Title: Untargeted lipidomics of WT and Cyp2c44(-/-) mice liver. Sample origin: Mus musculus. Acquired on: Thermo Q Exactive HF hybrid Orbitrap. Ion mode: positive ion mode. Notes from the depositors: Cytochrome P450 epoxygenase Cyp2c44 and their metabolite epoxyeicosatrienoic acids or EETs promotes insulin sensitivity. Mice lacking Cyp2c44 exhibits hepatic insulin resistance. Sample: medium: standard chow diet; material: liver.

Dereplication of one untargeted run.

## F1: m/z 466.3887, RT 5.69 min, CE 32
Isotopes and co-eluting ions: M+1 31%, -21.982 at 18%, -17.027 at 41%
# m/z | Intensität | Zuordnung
55.0543 | 36 | C4H7+
60.0808 | 88 | C3H10N+
69.0698 | 100 | C5H9+
81.0697 | 47 | C6H9+
83.0853 | 53 | C6H11+
85.0283 | 644 | C4H5O2+
95.0855 | 70 | C7H11+
97.0646 | 38 | C6H9O+
97.1010 | 44 | C7H13+
99.0439 | 180 | C5H7O2+
109.1009 | 56 | C8H13+
123.0801 | 32 | 
213.0771 | 30 | 
466.3881 | 1000 | precursor
-> acylcarnitine; CAR 21:2; C28H51NO4; [M+H]+.

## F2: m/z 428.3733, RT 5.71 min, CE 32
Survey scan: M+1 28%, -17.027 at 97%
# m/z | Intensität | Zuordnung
69.0698 | 537 | C5H9+
81.0698 | 369 | C6H9+
83.0854 | 431 | C6H11+
95.0853 | 695 | C7H11+
97.1010 | 269 | C7H13+
99.0439 | 542 | C5H7O2+
109.1011 | 1000 | C8H13+
121.1010 | 268 | 
123.1165 | 754 | 
151.1478 | 302 | C11H19+
351.3261 | 311 | C23H43O2+ loss of C2H7NO2
375.3258 | 317 | C25H43O2+ loss of 2 H2O + NH3
411.3486 | 944 | C25H47O4+ loss of NH3
428.3755 | 708 | precursor
-> Ion formula C25H50NO4+; adduct and structure open. (p = 0.98)

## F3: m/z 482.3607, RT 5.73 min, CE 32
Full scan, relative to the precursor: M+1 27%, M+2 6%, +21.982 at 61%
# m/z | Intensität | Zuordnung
60.0808 | 71 | C3H10N+
86.0963 | 180 | C5H12N+
104.1068 | 1000 | C5H14NO+
124.9995 | 106 | C2H6O4P+
184.0729 | 177 | C5H15NO4P+
482.3593 | 741 | precursor
-> C24H52NO6P, seen as [M+H]+: LPC O-16:0. Compound class: ether lysophosphatidylcholine.

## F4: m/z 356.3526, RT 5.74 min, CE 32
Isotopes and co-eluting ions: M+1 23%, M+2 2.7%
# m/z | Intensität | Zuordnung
57.0700 | 76 | C4H9+
71.0854 | 52 | C5H11+
297.2785 | 1000 | C19H37O2+ loss of C3H9N
356.3518 | 937 | precursor
-> Ion C22H46NO2+, likely [M]+ of C22H46NO2; structure open. (p = 0.88).
Candidates for C22H46NO2 [M]+, with the chance of each: 0.44 2-heptadecanoyloxyethyl(trimethyl)azanium, CCCCCCCCCCCCCCCCC(=O)OCC[N+](C)(C)C | 0.56 other

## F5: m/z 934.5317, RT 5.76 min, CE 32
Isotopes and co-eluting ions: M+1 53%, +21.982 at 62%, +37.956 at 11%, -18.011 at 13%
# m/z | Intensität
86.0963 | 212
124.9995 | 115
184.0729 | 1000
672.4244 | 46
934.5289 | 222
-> Unassigned.

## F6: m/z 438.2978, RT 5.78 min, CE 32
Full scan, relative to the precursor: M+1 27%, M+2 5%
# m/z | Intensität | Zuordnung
69.0698 | 81 | 
83.0854 | 58 | C6H11+
84.0807 | 103 | C5H10N+
89.0596 | 147 | 
95.0854 | 55 | C7H11+
103.0389 | 96 | 
109.1010 | 74 | 
133.0857 | 86 | 
239.1486 | 229 | 
253.1283 | 53 | 
266.2839 | 649 | C18H36N+ loss of C3H9O6P
284.2944 | 284 | C18H38NO+ loss of C3H7O5P
420.2875 | 159 | C21H43NO5P+ loss of H2O
438.2969 | 1000 | precursor
-> C21H44NO6P, [M+H]+: LPE O-16:1 or an isomer (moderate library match). Double-bond position and branching are not determined. Compound class: ether lysophosphatidylethanolamine.

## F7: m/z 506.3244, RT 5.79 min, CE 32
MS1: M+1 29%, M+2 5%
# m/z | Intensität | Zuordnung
62.0600 | 326 | C2H8NO+
67.0542 | 133 | C5H7+
69.0698 | 128 | C5H9+
81.0698 | 175 | C6H9+
86.0963 | 162 | C5H12N+
95.0854 | 169 | C7H11+
97.0647 | 93 | C6H9O+
104.1069 | 226 | C5H14NO+
109.1010 | 91 | C8H13+
124.9995 | 88 | C2H6O4P+
184.0726 | 109 | C5H15NO4P+
334.3093 | 92 | C22H40NO+ loss of C3H9O6P
365.3045 | 1000 | C23H41O3+ loss of C2H8NO4P
488.3123 | 381 | C25H47NO6P+ loss of H2O
-> Precursor ion composition C25H49NO7P+; no structure assigned.

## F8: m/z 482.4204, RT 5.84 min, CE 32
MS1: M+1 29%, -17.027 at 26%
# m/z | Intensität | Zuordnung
69.0698 | 129 | C5H9+
81.0698 | 80 | C6H9+
86.0963 | 177 | 
89.0595 | 125 | 
95.0854 | 137 | C7H11+
104.1068 | 1000 | 
109.1009 | 181 | C8H13+
123.1167 | 98 | 
124.9997 | 99 | 
133.0855 | 76 | 
184.0729 | 188 | C9H12O4+•
283.1747 | 158 | 
447.3824 | 287 | C29H51O3+ loss of H2O + NH3
465.3929 | 522 | C29H53O4+ loss of NH3
-> Ion formula C29H56NO4+; adduct and structure open. (p = 0.95)

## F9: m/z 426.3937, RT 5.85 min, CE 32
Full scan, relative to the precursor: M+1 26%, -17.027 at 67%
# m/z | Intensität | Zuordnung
57.0700 | 124 | C4H9+
69.0698 | 303 | C5H9+
81.0698 | 125 | C6H9+
83.0854 | 227 | C6H11+
85.0283 | 814 | C4H5O2+
95.0491 | 156 | C6H7O+
95.0854 | 227 | C7H11+
97.1010 | 173 | C7H13+
109.1010 | 345 | C8H13+
111.1165 | 127 | C8H15+
123.1165 | 229 | 
137.1320 | 131 | C10H17+
391.3568 | 1000 | C26H47O2+ loss of H2O + NH3
409.3681 | 389 | C26H49O3+ loss of NH3
-> Ion C26H52NO3+, likely [M+NH4]+ of C26H48O3; structure open. (p = 0.95)

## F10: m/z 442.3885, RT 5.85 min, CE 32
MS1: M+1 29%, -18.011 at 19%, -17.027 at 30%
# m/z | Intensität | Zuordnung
57.0700 | 322 | C4H9+
69.0698 | 809 | C5H9+
81.0698 | 375 | C6H9+
83.0854 | 636 | C6H11+
95.0854 | 686 | C7H11+
97.1011 | 346 | C7H13+
101.0596 | 360 | C5H9O2+
109.1010 | 1000 | C8H13+
123.0802 | 212 | 
123.1165 | 479 | 
137.1321 | 266 | C10H17+
141.0906 | 496 | C8H13O2+
151.1478 | 348 | C11H19+
425.3649 | 341 | 
-> Ion formula C26H52NO4+; adduct and structure open. (p = 0.99)

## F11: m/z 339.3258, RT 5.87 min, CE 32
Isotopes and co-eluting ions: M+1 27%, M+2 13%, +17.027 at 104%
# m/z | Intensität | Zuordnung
55.0544 | 147 | C4H7+
57.0700 | 118 | C4H9+
69.0698 | 609 | C5H9+
81.0698 | 212 | C6H9+
83.0854 | 334 | C6H11+
95.0854 | 430 | C7H11+
97.1011 | 290 | C7H13+
109.1011 | 475 | C8H13+
111.1167 | 205 | C8H15+
123.1166 | 276 | 
135.1166 | 108 | C10H15+
137.1322 | 302 | C10H17+
151.1480 | 155 | C11H19+ loss of C11H24O2
339.3260 | 1000 | precursor
-> Ion formula C22H43O2+; adduct and structure open. Class: Fatty Acyls. (p = 1.00)

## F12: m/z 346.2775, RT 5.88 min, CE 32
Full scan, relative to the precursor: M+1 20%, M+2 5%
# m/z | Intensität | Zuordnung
90.0371 | 62 | C3H8NS+
108.0476 | 284 | C3H10NOS+
282.2788 | 1000 | C18H36NO+ loss of CH4OS
328.2668 | 53 | C19H38NOS+ loss of H2O
346.2767 | 291 | precursor
-> Tentative composition C19H40NO2S+. (p = 0.68)

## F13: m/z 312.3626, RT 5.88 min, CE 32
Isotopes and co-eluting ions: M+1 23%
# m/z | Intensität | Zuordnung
57.0700 | 23 | C4H9+
58.0651 | 7 | C3H8N+
60.0808 | 85 | C3H10N+
69.0699 | 7 | C5H9+
71.0854 | 14 | C5H11+
78.0869 | 9 | 
78.0928 | 5 | 
85.1009 | 6 | C6H13+
95.0857 | 7 | 
109.1010 | 5 | 
271.2252 | 10 | 
312.3619 | 1000 | precursor
-> Ion formula C21H46N+; adduct and structure open. (p = 0.99).
Candidates for C21H46N [M]+, with the chance of each: 0.33 trimethyl(octadecyl)azanium, CCCCCCCCCCCCCCCCCC[N+](C)(C)C | 0.67 other

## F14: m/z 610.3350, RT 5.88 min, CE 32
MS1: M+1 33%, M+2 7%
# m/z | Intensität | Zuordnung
57.0700 | 104 | C4H9+
69.0697 | 41 | C5H9+
71.0854 | 82 | C5H11+
81.0698 | 66 | C6H9+
85.0283 | 319 | C4H5O2+
85.1011 | 50 | C6H13+
95.0853 | 81 | C7H11+
109.1009 | 55 | C8H13+
159.0649 | 52 | C7H11O4+
184.0729 | 65 | C5H15NO4P+
218.1175 | 56 | C13H16NO2+
425.3253 | 1000 | C25H45O5+ loss of C3H8NO6P
610.3436 | 219 | 
-> Ion formula C28H53NO11P+; adduct and structure open. Class: Glycerophospholipids. (p = 0.98)

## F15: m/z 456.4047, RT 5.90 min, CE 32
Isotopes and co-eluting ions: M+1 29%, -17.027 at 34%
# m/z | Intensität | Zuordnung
69.0698 | 336 | C5H9+
81.0698 | 203 | C6H9+
83.0855 | 238 | C6H11+
95.0853 | 430 | C7H11+
97.1011 | 202 | C7H13+
109.1010 | 878 | C8H13+
123.1166 | 373 | 
137.1320 | 204 | C10H17+
151.1479 | 410 | C11H19+
337.2731 | 202 | 
375.3608 | 160 | C26H47O+ loss of CH7NO3
393.3721 | 183 | C26H49O2+ loss of CH5NO2
421.3665 | 460 | C27H49O3+ loss of H2O + NH3
439.3776 | 1000 | C27H51O4+ loss of NH3
-> Ion formula C27H54NO4+; adduct and structure open. (p = 0.99)

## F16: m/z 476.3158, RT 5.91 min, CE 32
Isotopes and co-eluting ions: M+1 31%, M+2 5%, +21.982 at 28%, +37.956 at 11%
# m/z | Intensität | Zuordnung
67.0542 | 101 | 
79.0541 | 96 | C6H7+
81.0697 | 108 | C6H9+
91.0542 | 99 | C7H7+
93.0698 | 90 | C7H9+
95.0853 | 81 | C7H11+
105.0698 | 72 | C8H9+
119.0854 | 91 | C9H11+
120.0805 | 1000 | C8H10N+
131.0851 | 82 | C10H11+
133.1009 | 68 | C10H13+
166.0860 | 634 | C9H12NO2+
311.2374 | 103 | C22H31O+ loss of C9H11NO2
476.3148 | 422 | precursor
-> C31H41NO3, [M+H]+: FA 22:6 amide of phenylalanine or an isomer (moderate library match). Class: N-acyl amide.

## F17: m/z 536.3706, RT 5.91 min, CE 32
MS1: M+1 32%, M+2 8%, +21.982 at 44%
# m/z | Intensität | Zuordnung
60.0808 | 106 | C3H10N+
86.0963 | 292 | C5H12N+
104.1068 | 808 | C5H14NO+
124.9996 | 130 | C2H6O4P+
173.0804 | 54 | C8H13O4+
184.0729 | 989 | C5H15NO4P+
518.3592 | 84 | C27H53NO6P+ loss of H2O
536.3701 | 1000 | precursor
-> lysophosphatidylcholine; LPC 19:1; C27H54NO7P; [M+H]+.

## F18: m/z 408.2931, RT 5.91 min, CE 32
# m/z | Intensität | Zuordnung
69.0698 | 290 | C5H9+
81.0698 | 1000 | C6H9+
93.0698 | 214 | C7H9+
95.0854 | 508 | C7H11+
107.0853 | 208 | C8H11+
109.1010 | 378 | C8H13+
119.0157 | 131 | C4H7O2S+
121.1009 | 341 | 
123.1166 | 213 | 
135.1165 | 175 | C10H15+
136.0423 | 965 | C4H10NO2S+
149.1323 | 286 | C11H17+
251.0464 | 735 | 
408.2930 | 380 | precursor
-> Ion C24H42NO2S+, likely [M+H]+ of C24H41NO2S; structure open. Class: Prenol lipids. (p = 0.96).
Candidates for C24H41NO2S [M+H]+, with the chance of each: 0.37 COC(=O)C(N)CSCC=C(C)CCC=C(C)CCC=C(C)CCC=C(C)C | 0.04 COC(=O)C(CS)NCC=C(C)CCC=C(C)CCC=C(C)CCC=C(C)C | 0.03 COC(=O)C(N)CSC(C=C(C)CCC=C(C)C)CC=C(C)CCC=C(C)C | 0.56 other

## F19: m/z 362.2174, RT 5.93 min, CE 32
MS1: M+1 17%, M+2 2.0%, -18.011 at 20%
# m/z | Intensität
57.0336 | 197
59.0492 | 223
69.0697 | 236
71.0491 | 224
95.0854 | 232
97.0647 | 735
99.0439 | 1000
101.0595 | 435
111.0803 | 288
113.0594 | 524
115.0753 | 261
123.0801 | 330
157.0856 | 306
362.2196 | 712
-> No annotation.

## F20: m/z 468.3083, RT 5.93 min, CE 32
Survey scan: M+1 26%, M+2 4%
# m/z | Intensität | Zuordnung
57.0700 | 94 | C4H9+
62.0600 | 267 | C2H8NO+
71.0854 | 75 | C5H11+
85.1012 | 41 | C6H13+
95.0853 | 45 | C7H11+
155.0103 | 46 | C3H8O5P+
296.2948 | 90 | C19H38NO+ loss of C3H9O6P
327.2889 | 1000 | C20H39O3+ loss of C2H8NO4P
328.2923 | 44 | 
407.2550 | 69 | C20H40O6P+ loss of C2H7NO
450.2971 | 296 | C22H45NO6P+ loss of H2O
468.3076 | 377 | precursor
-> Level 3: LPE 17:0 | C22H46NO7P | [M+H]+.

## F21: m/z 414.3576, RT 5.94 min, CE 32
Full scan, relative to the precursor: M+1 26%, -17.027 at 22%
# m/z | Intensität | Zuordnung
55.0543 | 153 | C4H7+
57.0699 | 241 | C4H9+
69.0698 | 558 | C5H9+
72.0443 | 188 | 
81.0698 | 236 | C6H9+
83.0854 | 411 | C6H11+
95.0854 | 370 | C7H11+
97.1011 | 257 | C7H13+
109.1010 | 514 | C8H13+
113.0595 | 672 | C6H9O2+
123.1165 | 268 | 
322.3101 | 1000 | C21H40NO+ loss of C3H8O3
368.3152 | 855 | C22H42NO3+ loss of C2H6O
397.3291 | 175 | C24H45O4+ loss of NH3
-> Ion formula C24H48NO4+; adduct and structure open. (p = 0.97)

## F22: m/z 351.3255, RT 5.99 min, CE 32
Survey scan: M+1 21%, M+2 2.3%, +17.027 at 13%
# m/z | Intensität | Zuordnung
67.0541 | 126 | C5H7+
69.0698 | 312 | C5H9+
81.0697 | 182 | C6H9+
83.0854 | 235 | C6H11+
85.0646 | 349 | C5H9O+
95.0853 | 449 | C7H11+
97.1010 | 145 | C7H13+
109.1009 | 1000 | C8H13+
123.1165 | 351 | 
137.1321 | 167 | C10H17+
151.1478 | 402 | C11H19+
191.1788 | 213 | C14H23+ loss of C9H20O2
333.3149 | 158 | C23H41O+ loss of H2O
351.3255 | 465 | precursor
-> Tentative composition C23H43O2+. (p = 0.79)

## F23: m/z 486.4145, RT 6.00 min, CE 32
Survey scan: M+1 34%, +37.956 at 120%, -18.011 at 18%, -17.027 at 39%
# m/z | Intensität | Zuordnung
57.0700 | 312 | C4H9+
69.0698 | 640 | C5H9+
81.0698 | 342 | C6H9+
83.0854 | 492 | C6H11+
95.0854 | 597 | C7H11+
97.1011 | 420 | C7H13+
109.1011 | 966 | C8H13+
111.1168 | 260 | C8H15+
123.0801 | 284 | 
123.1165 | 785 | 
405.3726 | 339 | C27H49O2+ loss of CH7NO3
415.3553 | 337 | C28H47O2+ loss of H9NO3
433.3656 | 494 | C28H49O3+ loss of 2 H2O + NH3
451.3789 | 1000 | C28H51O4+ loss of H2O + NH3
-> Ion C28H56NO5+, likely [M+NH4]+ of C28H52O5; structure open. (p = 0.97)

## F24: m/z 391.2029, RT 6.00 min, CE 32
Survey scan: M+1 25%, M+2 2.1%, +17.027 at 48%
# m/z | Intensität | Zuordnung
95.0491 | 60 | C6H7O+
153.0695 | 59 | C12H9+
233.0358 | 40 | C12H10O3P+ loss of C10H22O
251.0464 | 1000 | C12H12O4P+ loss of C10H20
-> [M+H]+, C22H31O4P, CC(C)CCCCCCCOP(=O)(Oc1ccccc1)Oc1ccccc1, Isodecyl diphenyl phosphate [level 2]

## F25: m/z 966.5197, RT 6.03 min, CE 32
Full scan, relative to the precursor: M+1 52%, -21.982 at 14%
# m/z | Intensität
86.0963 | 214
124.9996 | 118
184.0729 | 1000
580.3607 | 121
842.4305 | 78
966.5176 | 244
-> Unassigned.

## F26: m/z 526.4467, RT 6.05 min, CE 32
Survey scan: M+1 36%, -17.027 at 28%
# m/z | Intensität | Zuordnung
57.0700 | 67 | C4H9+
60.0809 | 87 | 
69.0698 | 86 | C5H9+
86.0963 | 201 | 
89.0596 | 63 | 
95.0854 | 85 | C7H11+
104.1068 | 1000 | 
109.1010 | 127 | C8H13+
124.9996 | 78 | 
184.0729 | 224 | C9H12O4+•
341.3044 | 100 | C21H41O3+ loss of C10H19NO2
473.3984 | 61 | C31H53O3+ loss of 2 H2O + NH3
491.4086 | 84 | C31H55O4+ loss of H2O + NH3
509.4196 | 180 | C31H57O5+ loss of NH3
-> Tentative composition C31H60NO5+. (p = 0.68)

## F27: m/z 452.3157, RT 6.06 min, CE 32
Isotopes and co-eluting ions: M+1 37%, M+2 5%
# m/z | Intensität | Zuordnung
69.0698 | 85 | C5H9+
81.0699 | 105 | C6H9+
91.0542 | 90 | C7H7+
93.0698 | 82 | C7H9+
95.0855 | 118 | C7H11+
109.1010 | 89 | C8H13+
119.0851 | 90 | C9H11+
120.0805 | 1000 | C8H10N+
133.1007 | 86 | C10H13+
166.0859 | 732 | C9H12NO2+
203.1793 | 110 | C15H23+
269.2263 | 95 | C20H29+ loss of C9H13NO3
287.2367 | 217 | C20H31O+ loss of C9H11NO2
452.3145 | 433 | precursor
-> Ion C29H42NO3+, likely [M+H]+ of C29H41NO3; structure open. Class: Carboxylic acids and derivatives. (p = 0.97)

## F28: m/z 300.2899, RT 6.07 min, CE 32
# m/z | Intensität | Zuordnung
57.0700 | 96 | C4H9+
62.0601 | 1000 | C2H8NO+
71.0854 | 73 | C5H11+
95.0854 | 53 | C7H11+
282.2791 | 104 | C18H36NO+ loss of H2O
283.2625 | 152 | C18H35O2+ loss of NH3
300.2898 | 764 | precursor
-> Putatively Palmitoylethanolamide (C18H37NO2, [M+H]+): CCCCCCCCCCCCCCCC(=O)NCCO Shorthand NAE 16:0. Branching and double-bond position are not determined by this spectrum. Belongs to Carboximidic acids and derivatives.

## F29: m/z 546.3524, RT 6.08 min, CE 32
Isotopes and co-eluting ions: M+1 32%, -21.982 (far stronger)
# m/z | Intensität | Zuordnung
57.0336 | 40 | C3H5O+
57.0699 | 145 | C4H9+
71.0729 | 30 | 
71.0854 | 108 | C5H11+
81.0697 | 40 | C6H9+
85.1011 | 59 | C6H13+
86.0962 | 294 | C5H12N+
95.0854 | 56 | C7H11+
109.1010 | 27 | C8H13+
146.9814 | 679 | C2H5NaO4P+
341.3045 | 343 | C21H41O3+
487.2782 | 316 | C23H45NaO7P+ loss of C3H9N
546.3510 | 1000 | precursor
-> Ion formula C26H54NNaO7P+; adduct and structure open. Class: Glycerophospholipids. (p = 1.00)

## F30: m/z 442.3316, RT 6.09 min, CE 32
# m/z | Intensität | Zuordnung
67.0542 | 117 | C5H7+
69.0698 | 133 | C5H9+
81.0698 | 153 | C6H9+
86.0963 | 1000 | C5H12N+
91.0541 | 118 | C7H7+
93.0699 | 106 | C7H9+
95.0854 | 156 | C7H11+
105.0698 | 97 | C8H9+
109.1010 | 173 | C8H13+
119.0853 | 101 | C9H11+
131.0852 | 109 | C10H11+
132.1016 | 616 | C6H14NO2+
311.2365 | 166 | C22H31O+ loss of C6H13NO2
442.3286 | 657 | precursor
-> Ion C28H44NO3+, likely [M+H]+ of C28H43NO3; structure open. Class: Carboxylic acids and derivatives. (p = 0.92)

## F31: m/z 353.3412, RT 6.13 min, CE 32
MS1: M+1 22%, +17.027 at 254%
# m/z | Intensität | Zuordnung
55.0544 | 154 | C4H7+
57.0700 | 150 | C4H9+
69.0698 | 728 | C5H9+
81.0698 | 188 | C6H9+
83.0854 | 379 | C6H11+
95.0854 | 351 | C7H11+
97.1011 | 319 | C7H13+
109.1010 | 603 | C8H13+
111.1166 | 287 | C8H15+
123.1165 | 340 | 
137.1322 | 206 | C10H17+
151.1479 | 256 | C11H19+
191.1787 | 125 | C14H23+ loss of C9H22O2
353.3409 | 1000 | precursor
-> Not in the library, but it fragments like FA 22:1 offset by +14.0157 = +CH2. Likely C23H44O2, observed as [M+H]+. Probably one more CH2 (methylated form or homolog); the site is not known.

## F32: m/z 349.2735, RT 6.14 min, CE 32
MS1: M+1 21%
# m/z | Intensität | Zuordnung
69.0698 | 21 | C5H9+
71.0854 | 26 | C5H11+
81.0698 | 31 | C6H9+
95.0856 | 26 | C7H11+
109.0646 | 50 | C7H9O+
109.1007 | 22 | C8H13+
123.0802 | 108 | 
149.0229 | 22 | 
179.1426 | 509 | C12H19O+ loss of C10H18O2
293.2106 | 25 | C18H29O3+ loss of C4H8
331.2625 | 24 | C22H35O2+ loss of H2O
349.2729 | 1000 | precursor
-> Ion formula C22H37O3+; adduct and structure open. Class: Fatty Acyls. (p = 1.00)

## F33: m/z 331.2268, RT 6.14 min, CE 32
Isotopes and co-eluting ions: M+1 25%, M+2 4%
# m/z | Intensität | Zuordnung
69.0698 | 210 | C5H9+
81.0699 | 155 | C6H9+
95.0854 | 128 | C7H11+
107.0854 | 106 | C8H11+
109.0645 | 133 | C7H9O+
109.1011 | 125 | C8H13+
119.0853 | 144 | C9H11+
133.1010 | 97 | C10H13+ loss of C11H18O3
175.1479 | 128 | C13H19+ loss of C8H12O3
197.1320 | 91 | C15H17+ loss of C6H14O3
211.1478 | 90 | C16H19+ loss of C5H12O3
267.2105 | 105 | C20H27+ loss of CH2O2 + H2O
285.2210 | 332 | C20H29O+ loss of CH2O2
331.2264 | 1000 | precursor
-> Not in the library, but it fragments like a known compound (CC(C=CC1=C(C)CCCC1(C)C)=CC=C1COC(=O)C=C1C) offset by +18.0106 = +H2O. Ion formula C21H31O3+. Most simply water added: a hydrated form, or a less dehydrated ion of the same compound, position undetermined. The formula is firmer than the structure.
